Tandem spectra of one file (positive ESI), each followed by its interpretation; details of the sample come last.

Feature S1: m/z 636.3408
    116.071 (20%) <C5H10NO2+>
    120.081 (22%) <C8H10N+>
    136.076 (15%) <C8H10NO+>
    233.129 (100%) <C13H17N2O2+>
    233.164 (16%) <C12H19N5+•>
    261.124 (76%) <C14H17N2O3+>
    261.159 (13%) <C15H21N2O2+>
    279.134 (11%) <C14H19N2O4+>
    376.188 (32%) <C19H26N3O5+>
    523.201 (15%)
C34H46N5O7+; most likely C34H45N5O7 as [M+H]+. No structure assigned. (p = 0.99). Retention 2.8 min.
Possible structures for C34H45N5O7 [M+H]+ (probability): CC(C)CC(NC(=O)C(N)Cc1ccccc1)C(=O)N1CCCC1C(=O)NC(Cc1ccc(O)cc1)C(=O)N1CCCC1C(=O)O (in silico) 6%; CCC(C)C(NC(=O)C(N)Cc1ccccc1)C(=O)N1CCCC1C(=O)NC(Cc1ccc(O)cc1)C(=O)N1CCCC1C(=O)O (in silico) 5%; none of these 89%

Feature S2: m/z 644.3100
    127.087 (4%) <C6H11N2O+>
    155.081 (4%) <C7H11N2O2+>
    229.155 (17%) <C11H21N2O3+>
    285.121 (5%)
    303.132 (8%) <C14H20N2NaO4+>
    382.174 (3%)
    400.184 (12%)
    501.248 (9%)
    547.252 (20%) <C28H36N4NaO6+>
    644.306 (100%) <C33H43N5NaO7+ (precursor)>
C33H43N5NaO7+; most likely C33H43N5O7 as [M+Na]+. No structure assigned. Likely class: Polypeptides. (p = 0.98). Retention 2.8 min.
Possible structures for C33H43N5O7 [M+Na]+ (probability): CC(C)C(N)C(=O)NC(Cc1ccc(O)cc1)C(=O)N1CCCC1C(=O)NC(Cc1ccccc1)C(=O)N1CCCC1C(=O)O (in silico) 18%; CC(C)C(NC(=O)C(N)Cc1ccc(O)cc1)C(=O)N1CCCC1C(=O)NC(Cc1ccccc1)C(=O)N1CCCC1C(=O)O 7%; none of these 75%

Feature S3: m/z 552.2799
    177.064 (2%)
    188.068 (2%)
    195.074 (7%) <C7H12N2NaO3+>
    296.137 (15%)
    324.132 (5%)
    342.143 (31%) <C16H21N3NaO4+>
    438.211 (3%) <C21H29N5NaO4+>
    439.195 (74%) <C21H28N4NaO5+>
    552.280 (100%) <C27H39N5NaO6+ (precursor)>
C27H39N5NaO6+; most likely C27H39N5O6 as [M+Na]+. No structure assigned. (p = 0.94). Retention 2.8 min.
Possible structures for C27H39N5O6 [M+Na]+ (probability): CCC(C)C(NC(=O)C1CCCN1C(=O)C(Cc1ccccc1)NC(=O)CNC(=O)C1CCCN1)C(=O)O (in silico) 7%; CCC(C)C(NC(=O)C1CCCN1C(=O)C(Cc1ccccc1)NC(=O)C1CCCN1C(=O)CN)C(=O)O 4%; CC(C)CC(NC(=O)C1CCCN1C(=O)C(Cc1ccccc1)NC(=O)CNC(=O)C1CCCN1)C(=O)O (in silico) 3%; none of these 86%

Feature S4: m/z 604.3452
    86.097 (25%) <C5H12N+>
    110.071 (29%) <C5H8N3+>
    166.061 (100%) <C7H8N3O2+>
    183.149 (64%) <C10H19N2O+>
    211.144 (55%) <C11H19N2O2+>
    217.134 (49%) <C13H17N2O+>
    245.129 (32%) <C14H17N2O2+>
    279.141 (57%) <C8H19N6O5+>
    326.207 (23%)
    376.228 (37%) <C25H30NO2+>
C29H46N7O7+; most likely C29H45N7O7 as [M+H]+. No structure assigned. Likely class: Polypeptides. (p = 0.97). Retention 2.8 min.

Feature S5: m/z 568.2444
    229.154 (16%) <C11H21N2O3+>
    312.102 (9%)
    330.112 (14%)
    340.097 (11%)
    358.107 (3%)
    454.175 (3%)
    481.176 (6%)
    540.247 (9%) <C25H31FN9O4+>
    550.231 (3%) <C26H29FN9O4+>
    568.245 (100%) <C26H31FN9O5+ (precursor)>
Formula C26H30FN9O5 ([M+H]+), rings plus double bonds: 16. No structure assigned. Retention 2.8 min.

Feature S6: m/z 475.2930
    86.097 (48%) <C5H12N+>
    116.071 (37%) <C5H10NO2+>
    120.081 (55%) <C8H10N+>
    183.149 (25%) <C10H19N2O+>
    197.129 (18%) <C10H17N2O2+>
    211.145 (21%) <C11H19N2O2+>
    219.150 (57%) <C13H19N2O+>
    229.155 (100%) <C11H21N2O3+>
    247.144 (50%) <C14H19N2O2+>
    475.290 (17%) <C25H39N4O5+ (precursor)>
C25H39N4O5+; most likely C25H38N4O5 as [M+H]+. No structure assigned. Likely class: Polypeptides. (p = 0.98). Retention 2.8 min.

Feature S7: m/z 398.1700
    130.065 (8%) <C9H8N+>
    227.118 (100%) <C14H15N2O+>
    255.113 (91%) <C15H15N2O2+>
    283.108 (27%) <C16H15N2O3+>
    398.172 (5%) <C21H24N3O5+ (precursor)>
C21H24N3O5+; most likely C21H23N3O5 as [M+H]+. No structure assigned. Likely class: Carboxylic acids and derivatives. (p = 0.95). Retention 2.9 min.

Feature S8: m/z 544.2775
    86.097 (6%) <C5H12N+>
    120.082 (5%) <C8H10N+>
    169.061 (3%)
    183.076 (10%) <C8H11N2O3+>
    183.149 (60%) <C10H19N2O+>
    211.144 (3%)
    229.155 (3%)
    238.119 (4%) <C11H16N3O3+>
    266.114 (58%) <C12H16N3O4+>
    351.203 (100%) <C17H27N4O4+>
C27H38N5O7+; most likely C27H37N5O7 as [M+H]+. No structure assigned. (p = 0.92). Retention 2.9 min.
Possible structures for C27H37N5O7 [M+H]+ (probability): CCC(C)C(NC(=O)C1CCCN1C(=O)CNC(=O)C1CCC(=O)N1)C(=O)NC(Cc1ccccc1)C(=O)O (in silico) 21%; none of these 79%

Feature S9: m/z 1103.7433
    86.097 (20%) <C5H12N+>
    150.838 (3%)
    183.149 (27%) <C10H19N2O+>
    211.145 (42%) <C11H19N2O2+>
    229.155 (100%) <C11H21N2O3+>
    276.058 (3%)
    324.227 (16%)
    342.238 (7%) <C17H32N3O4+>
    552.290 (5%)
    552.376 (96%)
Composition C56H99N10O12+; not identified further. (p = 0.95). Retention 3.1 min.

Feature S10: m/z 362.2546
    83.086 (3%) <C6H11+>
    88.040 (10%) <C3H6NO2+>
    95.086 (4%) <C7H11+>
    106.050 (100%) <C3H8NO3+>
    109.101 (5%) <C8H13+>
    147.117 (3%)
    203.180 (7%)
    221.191 (5%) <C15H25O+>
    308.222 (4%)
    326.233 (26%) <C18H32NO4+>
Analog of 3-hydroxylauroyl serine (CCCCCCCCCC(O)CC(=O)NC(CO)C(=O)O); mass difference +58.0419, +C3H6O. 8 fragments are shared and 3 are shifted. So [M+H]+ of C18H35NO6. The link is tentative. Retention 3.2 min.

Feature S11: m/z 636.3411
    86.097 (7%) <C5H12N+>
    116.071 (15%) <C5H10NO2+>
    120.081 (19%) <C8H10N+>
    136.076 (16%) <C8H10NO+>
    233.129 (100%) <C13H17N2O2+>
    233.166 (17%) <C14H21N2O+>
    261.123 (82%) <C14H17N2O3+>
    279.134 (9%) <C14H19N2O4+>
    351.208 (6%) <C22H27N2O2+>
    376.188 (37%) <C19H26N3O5+>
C34H46N5O7+; most likely C34H45N5O7 as [M+H]+. No structure assigned. (p = 0.96). Retention 3.2 min.
Possible structures for C34H45N5O7 [M+H]+ (probability): CCC(C)C(NC(=O)C(N)Cc1ccccc1)C(=O)N1CCCC1C(=O)NC(Cc1ccc(O)cc1)C(=O)N1CCCC1C(=O)O (in silico) 7%; CC(C)CC(NC(=O)C(N)Cc1ccccc1)C(=O)N1CCCC1C(=O)NC(Cc1ccc(O)cc1)C(=O)N1CCCC1C(=O)O (in silico) 3%; none of these 90%

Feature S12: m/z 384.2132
    116.071 (21%) <C5H10NO2+>
    121.065 (4%) <C8H9O+>
    180.092 (5%)
    187.108 (11%) <C8H15N2O3+>
    215.139 (41%) <C10H19N2O3+>
    241.060 (4%)
    267.134 (100%) <C13H19N2O4+>
C18H30N3O6+; most likely C18H29N3O6 as [M+H]+. No structure assigned. (p = 0.98). Retention 3.2 min.

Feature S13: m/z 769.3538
    136.038 (4%) <C5H7NNaO2+>
    251.193 (4%)
    264.252 (4%)
    375.117 (4%)
    378.869 (4%)
    494.959 (4%)
    509.239 (6%)
    626.296 (22%)
    672.304 (15%)
    769.353 (100%) <C39H50N6NaO9+ (precursor)>
C39H50N6NaO9+; most likely C39H50N6O9 as [M+Na]+. No structure assigned. Likely class: Polypeptides. This ion alone may not settle the call. (p = 0.92). Retention 3.3 min.

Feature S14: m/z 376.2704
    81.070 (3%)
    95.085 (4%) <C7H11+>
    102.055 (34%) <C4H8NO2+>
    106.050 (14%) <C3H8NO3+>
    109.101 (3%)
    120.066 (100%) <C4H10NO3+>
    203.179 (4%) <C15H23+>
    322.238 (6%) <C19H32NO3+>
    340.249 (26%) <C19H34NO4+>
    358.259 (3%)
C19H38NO6+; most likely C19H37NO6 as [M+H]+. No structure assigned. (p = 0.96). Retention 3.3 min.

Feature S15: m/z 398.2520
    142.048 (3%) <C4H9NNaO3+>
    258.084 (2%)
    275.204 (2%)
    279.193 (2%) <C15H28NaO3+>
    297.203 (3%) <C15H30NaO4+>
    336.251 (27%) <C18H35NNaO3+>
    345.676 (1%)
    380.243 (13%)
    398.252 (100%) <C19H37NNaO6+ (precursor)>
C19H37NNaO6+; most likely C19H37NO6 as [M+Na]+. No structure assigned. (p = 0.99). Retention 3.3 min.

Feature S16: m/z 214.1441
    86.097 (8%) <C5H12N+>
    112.076 (5%) <C6H10NO+>
    126.128 (42%) <C8H16N+>
    141.001 (8%)
    150.128 (11%) <C10H16N+>
    156.102 (4%)
    158.027 (4%)
    168.139 (100%) <C10H18NO+>
    172.133 (34%) <C9H18NO2+>
    214.144 (72%) <C11H20NO3+ (precursor)>
C11H20NO3+; most likely C11H19NO3 as [M+H]+. No structure assigned. Likely class: Carboxylic acids and derivatives. (p = 0.97). Retention 3.4 min.
Possible structures for C11H19NO3 [M+H]+ (probability): 4-methyl-2-[[(Z)-4-oxopent-2-en-2-yl]amino]pentanoic acid, CC(=O)C=C(C)NC(CC(C)C)C(=O)O 30%; CCC(C)C(NC(C)=CC(C)=O)C(=O)O (in silico) 3%; none of these 67%

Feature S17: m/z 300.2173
    81.070 (5%) <C6H9+>
    88.040 (11%) <C3H6NO2+>
    93.070 (2%)
    95.086 (7%) <C7H11+>
    106.050 (100%) <C3H8NO3+>
    121.101 (5%) <C9H13+>
    135.117 (2%)
    177.165 (3%)
    300.217 (9%) <C16H30NO4+ (precursor)>
C16H30NO4+; most likely C16H29NO4 as [M+H]+. No structure assigned. Likely class: Carboxylic acids and derivatives. (p = 0.92). Retention 3.4 min.

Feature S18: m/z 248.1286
    103.054 (9%) <C8H7+>
    110.060 (9%) <C6H8NO+>
    120.081 (18%) <C8H10N+>
    131.049 (11%) <C9H7O+>
    144.081 (18%) <C10H10N+>
    160.112 (84%) <C11H14N+>
    184.112 (12%) <C13H14N+>
    202.123 (83%) <C13H16NO+>
    206.118 (60%) <C12H16NO2+>
    248.128 (100%) <C14H18NO3+ (precursor)>
C14H18NO3+; most likely C14H17NO3 as [M+H]+. No structure assigned. Likely class: Carboxylic acids and derivatives. (p = 0.99). Retention 3.4 min.
Possible structures for C14H17NO3 [M+H]+ (probability): 2-(4-oxopent-2-en-2-ylamino)-3-phenylpropanoic acid, CC(=O)C=C(C)NC(Cc1ccccc1)C(=O)O 44%; none of these 56%

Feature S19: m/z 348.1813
    85.029 (45%) <C4H5O2+>
    106.050 (35%) <C3H8NO3+>
    141.070 (21%) <C11H9+>
    155.086 (18%) <C12H11+>
    159.081 (100%) <C11H11O+>
    179.086 (7%) <C14H11+>
    183.117 (8%) <C14H15+>
    197.132 (14%) <C15H17+>
    207.118 (12%) <C16H15+>
    330.170 (33%) <C19H24NO4+>
C19H26NO5+; most likely C19H25NO5 as [M+H]+. No structure assigned. (p = 0.75). Retention 3.5 min.

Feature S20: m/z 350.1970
    88.039 (12%) <C3H6NO2+>
    106.050 (55%) <C3H8NO3+>
    117.070 (9%) <C9H9+>
    143.086 (13%) <C11H11+>
    167.086 (8%) <C13H11+>
    169.101 (100%) <C13H13+>
    209.133 (36%) <C16H17+>
    227.143 (12%) <C16H19O+>
    332.186 (21%) <C19H26NO4+>
    350.198 (8%) <C19H28NO5+ (precursor)>
Best ion formula, uncertain: C19H28NO5+. (p = 0.65). Retention 3.5 min.

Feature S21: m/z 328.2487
    81.070 (5%) <C6H9+>
    83.086 (7%) <C6H11+>
    90.055 (100%) <C3H8NO2+>
    97.101 (8%) <C7H13+>
    121.102 (6%) <C9H13+>
    159.992 (5%)
    203.180 (21%) <C15H23+>
    282.243 (20%) <C17H32NO2+>
    310.238 (16%) <C18H32NO3+>
    328.247 (8%) <C18H34NO4+ (precursor)>
C18H34NO4+; most likely C18H33NO4 as [M+H]+. No structure assigned. Likely class: Carboxylic acids and derivatives. (p = 0.85). Retention 3.5 min.

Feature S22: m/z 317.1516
    93.033 (2%)
    107.049 (8%) <C7H7O+>
    135.080 (4%) <C9H11O+>
    149.096 (11%) <C10H13O+>
    191.010 (81%) <C6H8O5P+>
    233.057 (100%) <C9H14O5P+>
    275.105 (2%)
    317.151 (10%) <C15H26O5P+ (precursor)>
C15H26O5P+; most likely C15H25O5P as [M+H]+. No structure assigned. (p = 0.99). Retention 3.5 min.

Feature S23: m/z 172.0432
    94.065 (17%) <C6H8N+>
    95.073 (7%)
    98.060 (5%) <C5H8NO+>
    100.022 (5%) <C4H6NS+>
    126.038 (1%) <C6H8NS+>
    127.045 (4%)
    130.966 (4%)
    144.048 (15%) <C6H10NOS+>
    148.977 (6%)
    172.043 (100%) <C7H10NO2S+ (precursor)>
Composition C7H10NO2S+; not identified further. (p = 0.97). Retention 3.8 min.

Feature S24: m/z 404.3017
    95.086 (5%) <C7H11+>
    102.055 (31%) <C4H8NO2+>
    109.101 (2%)
    120.066 (100%) <C4H10NO3+>
    249.221 (2%)
    350.270 (5%) <C21H36NO3+>
    368.280 (24%) <C21H38NO4+>
C21H42NO6+; most likely C21H41NO6 as [M+H]+. No structure assigned. (p = 0.87). Retention 3.9 min.

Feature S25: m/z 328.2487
    81.070 (3%)
    83.086 (3%)
    88.039 (12%) <C3H6NO2+>
    95.086 (2%)
    106.050 (100%) <C3H8NO3+>
    109.101 (3%)
    123.117 (2%)
    310.236 (4%)
    328.248 (11%) <C18H34NO4+ (precursor)>
C18H34NO4+; most likely C18H33NO4 as [M+H]+. No structure assigned. Likely class: Carboxylic acids and derivatives. (p = 0.96). Retention 3.9 min.

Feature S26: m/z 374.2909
    95.086 (6%) <C7H11+>
    109.101 (2%)
    118.086 (100%) <C5H12NO2+>
    121.101 (3%)
    203.180 (6%) <C15H23+>
    221.189 (2%)
    292.263 (14%) <C19H34NO+>
    310.273 (24%) <C19H36NO2+>
    312.253 (3%)
    338.270 (20%) <C20H36NO3+>
C20H40NO5+; most likely C20H39NO5 as [M+H]+. No structure assigned. Likely class: Carboxylic acids and derivatives. (p = 0.91). Retention 4.0 min.

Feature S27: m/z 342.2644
    81.070 (2%)
    102.055 (30%) <C4H8NO2+>
    120.066 (100%) <C4H10NO3+>
    225.128 (2%)
    283.101 (5%)
    301.077 (6%)
    301.110 (43%)
    319.122 (9%)
    324.252 (5%)
    342.264 (9%) <C19H36NO4+ (precursor)>
Composition C19H36NO4+; not identified further. This ion alone may not settle the call. (p = 0.96). Retention 4.1 min.

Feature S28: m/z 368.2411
    85.032 (2%)
    128.031 (18%) <C3H7NNaO3+>
    249.089 (3%)
    298.881 (3%)
    350.231 (18%) <C18H33NNaO4+>
    368.241 (100%) <C18H35NNaO5+ (precursor)>
Composition C18H35NNaO5+; not identified further. (p = 0.96). Retention 4.1 min.
Possible structures for C18H35NO5 [M+Na]+ (probability): CCCCCCCCCCCCC(O)CC(=O)NC(CO)C(=O)O (in silico) 10%; Broussonetine D, O=C(CCCCO)CCCCCCCCC1NC(CO)C(O)C1O 7%; Broussonetine C, O=C(CCCO)CCCCCCCCCC1NC(CO)C(O)C1O 3%; none of these 80%

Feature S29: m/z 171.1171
    83.086 (13%) <C6H11+>
    88.953 (53%)
    89.071 (71%)
    91.054 (4%) <C7H7+>
    106.963 (9%)
    117.070 (4%)
    129.070 (100%) <C10H9+>
    143.086 (28%) <C11H11+>
    147.991 (2%)
    171.117 (67%) <C13H15+ (precursor)>
Composition C13H15+; not identified further. Possibly formed in the source. (p = 0.97). Retention 4.2 min.

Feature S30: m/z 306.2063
    85.029 (100%) <C4H5O2+>
    141.070 (8%) <C11H9+>
    155.085 (3%)
    157.102 (3%)
    183.117 (8%)
    197.133 (14%) <C15H17+>
    201.127 (3%)
    215.143 (11%) <C15H19O+>
    243.138 (27%) <C16H19O2+>
    261.148 (3%)
Level 4: C18H27NO3 | [M+H]+. Retention 4.2 min.

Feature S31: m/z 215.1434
    117.070 (41%) <C9H9+>
    129.070 (88%) <C10H9+>
    131.085 (38%) <C10H11+>
    141.070 (80%) <C11H9+>
    145.101 (55%) <C11H13+>
    155.086 (94%) <C12H11+>
    157.102 (64%) <C12H13+>
    171.117 (35%) <C13H15+>
    197.133 (100%) <C15H17+>
    215.143 (65%) <C15H19O+ (precursor)>
Composition C15H19O+; not identified further. (p = 1.00). Retention 4.2 min.

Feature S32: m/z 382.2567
    119.915 (1%)
    124.037 (1%) <C4H7NNaO2+>
    142.048 (13%) <C4H9NNaO3+>
    149.082 (1%)
    203.857 (1%)
    290.202 (1%)
    320.256 (13%) <C18H35NNaO2+>
    364.245 (12%) <C19H35NNaO4+>
    382.257 (100%) <C19H37NNaO5+ (precursor)>
C19H37NNaO5+; most likely C19H37NO5 as [M+Na]+. No structure assigned. Likely class: Carboxylic acids and derivatives. (p = 0.99). Retention 4.3 min.
Possible structures for C19H37NO5 [M+Na]+ (probability): CCCCCCCCCCCCC(O)CC(=O)NC(C(=O)O)C(C)O (in silico) 14%; none of these 86%

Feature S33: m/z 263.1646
    117.070 (9%) <C9H9+>
    141.070 (6%) <C11H9+>
    143.086 (15%) <C11H11+>
    167.086 (4%) <C13H11+>
    169.101 (100%) <C13H13+>
    181.101 (5%) <C14H13+>
    183.117 (4%)
    194.109 (2%)
    209.133 (28%) <C16H17+>
    227.143 (9%) <C16H19O+>
Composition C16H23O3+; not identified further. (p = 1.00). Retention 4.3 min.

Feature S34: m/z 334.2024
    88.039 (13%) <C3H6NO2+>
    106.050 (100%) <C3H8NO3+>
    141.070 (14%) <C11H9+>
    143.086 (14%) <C11H11+>
    145.101 (9%) <C11H13+>
    155.086 (5%) <C12H11+>
    169.102 (13%) <C13H13+>
    183.117 (11%) <C14H15+>
    211.149 (8%) <C16H19+>
    233.057 (5%)
C19H28NO4+; most likely C19H27NO4 as [M+H]+. No structure assigned. Likely class: Carboxylic acids and derivatives. (p = 0.76). Retention 4.5 min.

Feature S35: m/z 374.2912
    102.055 (36%) <C4H8NO2+>
    120.066 (100%) <C4H10NO3+>
    338.270 (6%) <C20H36NO3+>
    356.280 (13%) <C20H38NO4+>
C20H40NO5+; most likely C20H39NO5 as [M+H]+. No structure assigned. Likely class: Carboxylic acids and derivatives. (p = 0.99). Retention 4.6 min.

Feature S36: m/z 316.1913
    90.055 (100%) <C3H8NO2+>
    143.086 (85%) <C11H11+>
    145.102 (2%)
    199.148 (3%)
    209.133 (20%) <C16H17+>
    227.143 (30%) <C16H19O+>
    270.183 (3%)
    275.163 (16%)
    316.191 (3%) <C19H26NO3+ (precursor)>
Composition C19H26NO3+; not identified further. Likely class: Carboxylic acids and derivatives. (p = 0.97). Retention 4.7 min.

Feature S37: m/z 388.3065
    102.055 (34%) <C4H8NO2+>
    120.066 (100%) <C4H10NO3+>
    352.284 (6%) <C21H38NO3+>
    370.296 (13%) <C21H40NO4+>
C21H42NO5+; most likely C21H41NO5 as [M+H]+. No structure assigned. Likely class: Carboxylic acids and derivatives. (p = 1.00). Retention 4.8 min.

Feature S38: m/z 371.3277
    84.081 (100%) <C5H10N+>
    95.086 (3%) <C7H11+>
    109.101 (3%) <C8H13+>
    129.102 (77%) <C6H13N2O+>
    130.086 (43%) <C6H12NO2+>
    147.113 (24%) <C6H15N2O2+>
    335.307 (2%) <C21H39N2O+>
    353.316 (3%) <C21H41N2O2+>
    354.301 (3%) <C21H40NO3+>
    371.327 (70%) <C21H43N2O3+ (precursor)>
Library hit: CCCCCCCCCCCCCCC(=O)NC(CCCCN)C(=O)O; C21H42N2O3; [M+H]+. Branching and double-bond position are not determined by this spectrum. Retention 4.9 min.

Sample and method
The study covers: Pseudomonas, Bacillus
Instrument: Q Exactive
Run details: time: 72 h; medium: LB agar
Study: Pseud Bac timecourse 2
